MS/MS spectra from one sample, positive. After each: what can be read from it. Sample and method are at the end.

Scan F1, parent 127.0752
strong (>30%): 81.0690 [C6H9+ (loss of CH2O2)] 85.0637 [C5H9O+ (loss of C2H2O)]
medium (5-30%): 41.0371 [C3H5+ (loss of C4H6O2)] 43.0170 [C2H3O+ (loss of C5H8O)] 55.0007 56.9637 67.0542 [C5H7+ (loss of C2H4O2)] 68.9982 [C3HO2+ (loss of C4H10)] 71.0489 [C4H7O+ (loss of C3H4O)] 83.0151 109.0641 [C7H9O+ (loss of H2O)] 124.9900 127.0758 [C7H11O2+ precursor]
weak (<5%): 42.0324 42.0414 55.9342 59.0477 61.0004 69.0330 81.9958 85.0274 93.0282 95.0156 96.9591 97.9896 113.9627 124.0434
Annotation: Likely formula C7H10O2 ([M+H]+, ion C7H11O2+). Retention 1.1 min.

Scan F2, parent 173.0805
strong (>30%): 85.0640 [C5H9O+ (loss of C3H4O3)] 127.0752 [C7H11O2+ (loss of CH2O2)]
medium (5-30%): 43.0173 [C2H3O+ (loss of C6H10O3)] 81.0691 [C6H9+ (loss of C2H4O4)] 96.9598 101.9392 109.0636 [C7H9O+ (loss of CH2O2 + H2O)] 113.0590 [C6H9O2+ (loss of C2H4O2)] 132.0030 137.0598 [C8H9O2+ (loss of 2 H2O)] 155.0698 [C8H11O3+ (loss of H2O)]
weak (<5%): 55.9327 67.0543 [C5H7+ (loss of C3H6O4)] 71.0490 88.0129 95.0491 [C6H7O+ (loss of C2H6O3)] 103.9552
Annotation: Likely formula C8H12O4 ([M+H]+, ion C8H13O4+). Retention 1.1 min.

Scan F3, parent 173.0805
strong (>30%): 81.0689 [C6H9+ (loss of C2H4O4)] 85.0638 [C5H9O+ (loss of C3H4O3)]
medium (5-30%): 43.0172 [C2H3O+ (loss of C6H10O3)] 55.9336 67.0540 [C5H7+ (loss of C3H6O4)] 71.0489 [C4H7O+ (loss of C4H6O3)] 79.0533 [C6H7+ (loss of C2H6O4)] 88.0134 109.0633 [C7H9O+ (loss of CH2O2 + H2O)] 113.0592 [C6H9O2+ (loss of C2H4O2)]
weak (<5%): 55.0538 72.9369 90.9762 95.0489 96.9602 101.9390 137.0574
Annotation: Likely formula C8H12O4 ([M+H]+, ion C8H13O4+). Retention 1.1 min.

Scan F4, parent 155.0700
strong (>30%): 81.0690 [C6H9+ (loss of C2H2O3)] 85.0634 [C5H9O+ (loss of C3H2O2)] 109.0641 [C7H9O+ (loss of CH2O2)] 155.0691 [C8H11O3+ precursor]
medium (5-30%): 43.0174 [C2H3O+ (loss of C6H8O2)] 71.0490 [C4H7O+ (loss of C4H4O2)] 77.0374 [C6H5+ (loss of C2H6O3)] 79.0525 [C6H7+ (loss of C2H4O3)] 93.0681 [C7H9+ (loss of CH2O3)] 95.0482 [C6H7O+ (loss of C2H4O2)] 113.0582 [C6H9O2+ (loss of C2H2O)] 113.9387 113.9639 124.9921 127.0756 [C7H11O2+ (loss of CO)] 134.9874 135.9889 137.0593 [C8H9O2+ (loss of H2O)]
weak (<5%): 46.0630 55.0528 [C4H7+ (loss of C4H4O3)] 67.0540 92.9647 114.0451 114.9674 123.0024
Annotation: The ion is C8H11O3+. Retention 1.1 min.

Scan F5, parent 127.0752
strong (>30%): 56.9640 81.0689 [C6H9+ (loss of CH2O2)] 85.0638 [C5H9O+ (loss of C2H2O)]
medium (5-30%): 41.0371 [C3H5+ (loss of C4H6O2)] 43.0173 [C2H3O+ (loss of C5H8O)] 55.0009 55.0541 [C4H7+ (loss of C3H4O2)] 55.9341 67.0537 [C5H7+ (loss of C2H4O2)] 68.9986 [C3HO2+ (loss of C4H10)] 71.0489 [C4H7O+ (loss of C3H4O)] 79.0532 [C6H7+ (loss of CH4O2)] 81.0335 [C5H5O+ (loss of C2H6O)] 83.0133 [C4H3O2+ (loss of C3H8)] 109.0645 [C7H9O+ (loss of H2O)] 124.9896 127.0752 [C7H11O2+ precursor]
weak (<5%): 43.0535 49.9960 70.0013 81.0003 85.0275 [C4H5O2+ (loss of C3H6)]
Annotation: Likely formula C7H10O2 ([M+H]+, ion C7H11O2+). Retention 1.1 min.

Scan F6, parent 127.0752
strong (>30%): 41.0370 [C3H5+ (loss of C4H6O2)] 43.0172 [C2H3O+ (loss of C5H8O)] 65.0379 [C5H5+ (loss of C2H6O2)]
medium (5-30%): 40.0289 40.9692 44.9958 [CHO2+ (loss of C6H10)] 45.0328 [C2H5O+ (loss of C5H6O)] 53.0379 [C4H5+ (loss of C3H6O2)] 55.0542 [C4H7+ (loss of C3H4O2)] 56.9641 67.0544 [C5H7+ (loss of C2H4O2)] 77.0375 [C6H5+ (loss of CH6O2)] 78.9849 79.0524 [C6H7+ (loss of CH4O2)] 85.0649 [C5H9O+ (loss of C2H2O)]
weak (<5%): 43.0535 55.9340 57.9349
Annotation: The ion is C7H11O2+. Possibly an in-source product of F2. Retention 1.1 min.

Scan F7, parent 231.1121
strong (>30%): 83.0598 [C4H7N2+ (loss of C9H8O2)] 231.1131 [C13H15N2O2+ precursor]
medium (5-30%): 42.0326 [C2H4N+ (loss of C11H11NO2)] 72.0841 77.0373 [C6H5+ (loss of C7H10N2O2)] 79.0525 [C6H7+ (loss of C7H8N2O2)] 86.0971 103.0541 [C8H7+ (loss of C5H8N2O2)] 107.0474 [C7H7O+ (loss of C6H8N2O)] 131.0485 [C9H7O+ (loss of C4H8N2O)] 154.0615 157.0867 158.0972 [C11H12N+ (loss of C2H3NO2)] 172.0736 [C11H10NO+ (loss of C2H5NO)]
weak (<5%): 51.0227 [C4H3+ (loss of C9H12N2O2)] 130.0658 188.0703
Annotation: Likely formula C13H14N2O2 ([M+H]+, ion C13H15N2O2+). Retention 1.1 min.
Chance of each structure for C13H14N2O2 [M+H]+: 2-(4-methylimidazol-1-yl)-3-phenylpropanoic acid, Cc1cn(C(Cc2ccccc2)C(=O)O)cn1, p=0.41; 2-(5-methylimidazol-1-yl)-3-phenylpropanoic acid, Cc1cncn1C(Cc1ccccc1)C(=O)O, p=0.11; 2-(2-methylimidazol-1-yl)-3-phenylpropanoic acid, Cc1nccn1C(Cc1ccccc1)C(=O)O, p=0.07; something else, p=0.41

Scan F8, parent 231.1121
strong (>30%): 79.0529 [C6H7+ (loss of C7H8N2O2)] 83.0596 [C4H7N2+ (loss of C9H8O2)] 103.0525 [C8H7+ (loss of C5H8N2O2)]
medium (5-30%): 41.0367 [C3H5+ (loss of C10H10N2O2)] 74.0220 [C2H4NO2+ (loss of C11H11N)] 77.0377 [C6H5+ (loss of C7H10N2O2)] 96.0683 105.0684 [C8H9+ (loss of C5H6N2O2)] 143.0720
weak (<5%): 41.0243 46.0286 56.0486 [C3H6N+ (loss of C10H9NO2)] 57.0328 124.9332 147.0132 158.0937
Annotation: The ion is C13H15N2O2+. Likely class: Phenylpropanoic acids. Retention 1.1 min.

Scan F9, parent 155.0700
strong (>30%): 81.0690 [C6H9+ (loss of C2H2O3)] 85.0642 [C5H9O+ (loss of C3H2O2)] 109.0639 [C7H9O+ (loss of CH2O2)]
medium (5-30%): 43.0173 [C2H3O+ (loss of C6H8O2)] 55.0542 [C4H7+ (loss of C4H4O3)] 57.0330 [C3H5O+ (loss of C5H6O2)] 67.0530 71.0486 [C4H7O+ (loss of C4H4O2)] 95.0491 [C6H7O+ (loss of C2H4O2)] 111.0796 [C7H11O+ (loss of CO2)] 113.0586 [C6H9O2+ (loss of C2H2O)] 127.0747 [C7H11O2+ (loss of CO)] 137.0591 155.0701 [C8H11O3+ precursor]
weak (<5%): 69.9494 72.9346 79.0548 [C6H7+ (loss of C2H4O3)] 85.0269 91.0522 109.0990 113.9639 119.0483 134.9880 153.0284
Annotation: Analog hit: 4-hydroxyphenylacetic acid | O=C(O)Cc1ccc(O)cc1 | [M+H]+ | delta +2.0157 | +H2. Ion C8H11O3+, neutral C8H10O3. The link is tentative. Retention 1.2 min.

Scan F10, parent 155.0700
strong (>30%): 79.0537 [C6H7+ (loss of C2H4O3)] 81.0690 [C6H9+ (loss of C2H2O3)] 85.0642 [C5H9O+ (loss of C3H2O2)]
medium (5-30%): 41.0372 [C3H5+ (loss of C5H6O3)] 43.0172 [C2H3O+ (loss of C6H8O2)] 43.0534 [C3H7+ (loss of C5H4O3)] 53.0381 [C4H5+ (loss of C4H6O3)] 55.0543 [C4H7+ (loss of C4H4O3)] 57.0331 [C3H5O+ (loss of C5H6O2)] 65.0378 [C5H5+ (loss of C3H6O3)] 67.0536 [C5H7+ (loss of C3H4O3)] 71.0489 [C4H7O+ (loss of C4H4O2)] 77.0373 [C6H5+ (loss of C2H6O3)] 109.0636 [C7H9O+ (loss of CH2O2)]
weak (<5%): 45.0328 [C2H5O+ (loss of C6H6O2)] 55.0159 66.0456 83.0478 95.0490 107.0464 113.0583 127.0729
Annotation: The ion is C8H11O3+. Retention 1.2 min.

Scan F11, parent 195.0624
strong (>30%): 89.0230 [C3H5O3+ (loss of C5H7NaO)] 133.0485 [C5H9O4+ (loss of C3H3Na)] 149.1041
medium (5-30%): 41.0382 [C3H5+ (loss of C5H7NaO4)] 55.0539 [C4H7+ (loss of C4H5NaO4)] 55.9347 58.0639 60.9565 93.0181 [C2H5O4+ (loss of C6H7Na)] 98.9738 105.0541 [C4H9O3+ (loss of C4H3NaO)] 109.0627 [C5H10NaO+ (loss of C3H2O3)] 131.0334 [C5H7O4+ (loss of C3H5Na)] 135.0296 136.0435 139.0530 149.0611 170.9557 174.9889 177.0561
Annotation: Likely formula C8H12O4 ([M+Na]+, ion C8H12NaO4+). This ion alone may not settle the call. Retention 1.2 min.

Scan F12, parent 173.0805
strong (>30%): 85.0637 [C5H9O+ (loss of C3H4O3)] 109.0634 [C7H9O+ (loss of CH2O2 + H2O)] 127.0746 [C7H11O2+ (loss of CH2O2)]
medium (5-30%): 71.0490 [C4H7O+ (loss of C4H6O3)] 81.0691 [C6H9+ (loss of C2H4O4)] 96.9597 101.9390 113.0583 [C6H9O2+ (loss of C2H4O2)] 131.9494 132.0023 137.0590 [C8H9O2+ (loss of 2 H2O)] 155.0692 [C8H11O3+ (loss of H2O)]
weak (<5%): 43.0172 55.0536 79.0545 85.9448 88.0135 95.0463 113.9393 113.9623 126.9717 130.0501 130.9422 169.0137
Annotation: Likely formula C8H12O4 ([M+H]+, ion C8H13O4+). Retention 1.2 min.

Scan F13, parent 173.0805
strong (>30%): 81.0690 [C6H9+ (loss of C2H4O4)] 85.0643 [C5H9O+ (loss of C3H4O3)] 109.0635 [C7H9O+ (loss of CH2O2 + H2O)]
medium (5-30%): 43.0171 [C2H3O+ (loss of C6H10O3)] 55.9336 67.0540 [C5H7+ (loss of C3H6O4)] 71.0489 [C4H7O+ (loss of C4H6O3)] 79.0531 [C6H7+ (loss of C2H6O4)] 88.0134 90.9764 96.9609 127.0750 [C7H11O2+ (loss of CH2O2)]
weak (<5%): 55.0541 57.0319 [C3H5O+ (loss of C5H8O3)] 62.9808 71.0115 72.9345 85.9444 95.0490 101.9391 113.0583 128.0365 137.0592 142.0648 155.0692
Annotation: Likely formula C8H12O4 ([M+H]+, ion C8H13O4+). Retention 1.2 min.

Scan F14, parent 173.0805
strong (>30%): 41.0373 [C3H5+ (loss of C5H8O4)] 43.0172 [C2H3O+ (loss of C6H10O3)] 53.0373 [C4H5+ (loss of C4H8O4)] 55.9335 62.9809 67.0532 [C5H7+ (loss of C3H6O4)] 79.0529 [C6H7+ (loss of C2H6O4)]
medium (5-30%): 43.0535 [C3H7+ (loss of C5H6O4)] 45.0328 [C2H5O+ (loss of C6H8O3)] 54.0334 55.0535 [C4H7+ (loss of C4H6O4)] 56.9418 59.0480 [C3H7O+ (loss of C5H6O3)] 65.0377 [C5H5+ (loss of C3H8O4)] 66.0451 74.9495 77.0380 [C6H5+ (loss of C2H8O4)] 81.0688 [C6H9+ (loss of C2H4O4)] 90.9761
weak (<5%): 42.0412 46.9855 51.0227 51.9394 57.0309 85.0651 [C5H9O+ (loss of C3H4O3)] 111.0168 164.9988
Annotation: Likely formula C8H12O4 ([M+H]+, ion C8H13O4+). Retention 1.2 min.

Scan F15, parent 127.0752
strong (>30%): 56.9636 81.0691 [C6H9+ (loss of CH2O2)] 85.0636 [C5H9O+ (loss of C2H2O)] 109.0638 [C7H9O+ (loss of H2O)]
medium (5-30%): 41.0385 [C3H5+ (loss of C4H6O2)] 43.0173 [C2H3O+ (loss of C5H8O)] 55.0006 55.0540 [C4H7+ (loss of C3H4O2)] 55.9338 69.0333 [C4H5O+ (loss of C3H6O)] 79.0527 [C6H7+ (loss of CH4O2)] 83.0136 [C4H3O2+ (loss of C3H8)] 85.0277 [C4H5O2+ (loss of C3H6)] 85.9640 97.0131 97.9897 110.9767 124.9902 127.0759 [C7H11O2+ precursor]
weak (<5%): 42.0414 43.0536 57.0701 65.0230 65.0380 81.0004 81.0346 97.0249 109.0845
Annotation: Likely formula C7H10O2 ([M+H]+, ion C7H11O2+). Retention 1.2 min.

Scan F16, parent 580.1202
strong (>30%): 330.0421
medium (5-30%): 129.0650 [C5H9N2O2+] 274.0525 284.0366 284.0522 302.0481 302.0645 305.0105 312.0308
weak (<5%): 69.0331 84.0433 [C4H6NO+] 130.0503 153.0665 275.0368 297.0624 298.0691 304.0616 314.0474 331.0419 459.0865
Annotation: Likely formula C24H25N3O12S ([M+H]+, ion C24H26N3O12S+). Retention 1.2 min.

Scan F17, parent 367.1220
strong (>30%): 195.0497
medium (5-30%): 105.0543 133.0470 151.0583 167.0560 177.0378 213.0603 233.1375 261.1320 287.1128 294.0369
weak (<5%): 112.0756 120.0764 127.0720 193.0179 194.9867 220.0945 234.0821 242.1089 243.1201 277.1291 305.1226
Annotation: Not annotated. Retention 1.2 min.

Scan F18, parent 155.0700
strong (>30%): 81.0694 [C6H9+ (loss of C2H2O3)] 85.0640 [C5H9O+ (loss of C3H2O2)] 109.0639 [C7H9O+ (loss of CH2O2)] 127.0758 [C7H11O2+ (loss of CO)]
medium (5-30%): 43.0167 [C2H3O+ (loss of C6H8O2)] 57.0310 67.0532 71.0477 [C4H7O+ (loss of C4H4O2)] 83.0852 [C6H11+ (loss of C2O3)] 84.9578 113.9640 125.0733 137.0584 155.0674
weak (<5%): 41.0390 55.0518 72.9375 79.0554 [C6H7+ (loss of C2H4O3)] 79.9462 96.0457 108.9581 110.9186 111.0821 113.0582 [C6H9O2+ (loss of C2H2O)] 113.9386
Annotation: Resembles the [M+H]+ spectrum of 4-hydroxyphenylacetic acid (O=C(O)Cc1ccc(O)cc1, m/z 153.0546); the precursor differs by +H2. Formula C8H10O3, [M+H]+. Treat the relationship as a lead only. Possibly an in-source product of F12. Retention 1.2 min.

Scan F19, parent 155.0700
strong (>30%): 43.0173 [C2H3O+ (loss of C6H8O2)] 53.0374 [C4H5+ (loss of C4H6O3)] 67.0539 [C5H7+ (loss of C3H4O3)] 79.0535 [C6H7+ (loss of C2H4O3)] 81.0693 [C6H9+ (loss of C2H2O3)] 85.0637 [C5H9O+ (loss of C3H2O2)]
medium (5-30%): 41.0378 [C3H5+ (loss of C5H6O3)] 43.0402 43.0536 [C3H7+ (loss of C5H4O3)] 45.0321 [C2H5O+ (loss of C6H6O2)] 55.0520 64.9961 65.0351 66.0452 71.0490 [C4H7O+ (loss of C4H4O2)] 72.9358 73.0278 [C3H5O2+ (loss of C5H6O)] 94.0610 95.0491 [C6H7O+ (loss of C2H4O2)] 109.0629 [C7H9O+ (loss of CH2O2)] 127.0398 [C6H7O3+ (loss of C2H4)] 127.0754 [C7H11O2+ (loss of CO)] 155.0729
weak (<5%): 68.9641 69.0355 111.0788 [C7H11O+ (loss of CO2)] 112.0023
Annotation: The ion is C8H11O3+. Retention 1.2 min.

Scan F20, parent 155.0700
strong (>30%): 41.0372 [C3H5+ (loss of C5H6O3)] 43.0172 [C2H3O+ (loss of C6H8O2)] 53.0374 [C4H5+ (loss of C4H6O3)] 66.0456 72.9375 79.0532 [C6H7+ (loss of C2H4O3)]
medium (5-30%): 43.0536 [C3H7+ (loss of C5H4O3)] 46.0631 51.9378 55.0543 [C4H7+ (loss of C4H4O3)] 60.9851 65.0379 [C5H5+ (loss of C3H6O3)] 77.0382 [C6H5+ (loss of C2H6O3)] 109.0628 [C7H9O+ (loss of CH2O2)]
weak (<5%): 43.0620 88.0377
Annotation: The ion is C8H11O3+. Retention 1.2 min.

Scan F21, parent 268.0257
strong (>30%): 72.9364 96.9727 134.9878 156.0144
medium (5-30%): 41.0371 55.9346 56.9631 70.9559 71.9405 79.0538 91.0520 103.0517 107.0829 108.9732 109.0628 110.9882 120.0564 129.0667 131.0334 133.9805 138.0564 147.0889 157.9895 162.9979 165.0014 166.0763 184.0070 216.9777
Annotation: No annotation. Retention 1.2 min.

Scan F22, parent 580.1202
strong (>30%): 330.0419
medium (5-30%): 83.0600 [C4H7N2+] 84.0434 [C4H6NO+] 153.0658 [C7H9N2O2+] 274.0533 284.0364 284.0515 302.0465 302.0622 312.0311
weak (<5%): 69.0331 99.0533 129.0663 130.0479 155.0811 231.0413 234.0207 275.0375 286.0534 303.0270 304.0624 305.0111 314.0475 314.0640 331.0277 331.0448 332.0569 459.0825
Annotation: Likely formula C24H25N3O12S ([M+H]+, ion C24H26N3O12S+). Retention 1.2 min.

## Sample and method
Species: Penicillium atrosanguineum
MS platform: 6545 Q-TOF LC/MS
Run details: extract: methanol 1:1; medium: YES; strain: 34669; genotype: wild type; time: 11 days
Project: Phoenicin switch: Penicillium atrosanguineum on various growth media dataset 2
